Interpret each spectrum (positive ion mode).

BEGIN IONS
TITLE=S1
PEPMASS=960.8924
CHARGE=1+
661.6133 999 C43H81O4+
603.5330 477 C39H71O4+
265.2529 113 C18H33O+
121.1003 86 C9H13+
205.0748 61
673.5154 60
436.4612 58
676.5103 55
496.2643 52
930.7768 51
878.2317 50
564.1080 50
95.0850 49 C7H11+
353.7786 48
END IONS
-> Level 3: TG 58:2 | C61H114O6 | [M+NH4]+. tR 1795 s.

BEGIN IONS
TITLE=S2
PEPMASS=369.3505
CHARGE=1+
369.3517 999 precursor
161.1325 151 C12H17+
147.1170 126 C11H15+
135.1169 105 C10H15+
175.1482 74 C13H19+
149.1325 62 C11H17+
109.1011 61 C8H13+
243.2107 61 C18H27+
215.1797 55 C16H23+
259.2422 55 C19H31+
189.1640 52 C14H21+
257.2264 51 C19H29+
233.2265 48 C17H29+
203.1797 44 C15H23+
END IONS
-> Composition C27H45+; not identified further. Class: Steroids and steroid derivatives. tR 1798 s.

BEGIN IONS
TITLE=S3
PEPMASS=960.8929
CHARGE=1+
661.6472 999 C44H85O3+
603.5359 707 C39H71O4+
663.5584 327
687.6076 199
575.5210 191
659.7592 167
943.8129 157
925.7643 32
662.4070 23
631.5660 21
689.6245 21
END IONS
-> Ion C61H118NO6+, likely [M+NH4]+ of C61H114O6; structure open. Class: Glycerolipids. tR 1805 s.

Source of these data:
Species: Homo sapiens
Preparation in this study: Modified Folch chloroform/methanol extraction of 25 µL plasma; reversed-phase CSH C18 LC with positive ESI on an LTQ Orbitrap Velos; Agilent 6560 IM-QTOF also used.
Study design: Plasma lipidomics of two patient cohorts sampled before and one hour after an intervention: exercise treadmill testing or a planned myocardial infarction. Each patient serves as their own control.
Method: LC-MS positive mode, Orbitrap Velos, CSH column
Material: plasma
Extract: modified Folch chloroform/methanol
Dataset: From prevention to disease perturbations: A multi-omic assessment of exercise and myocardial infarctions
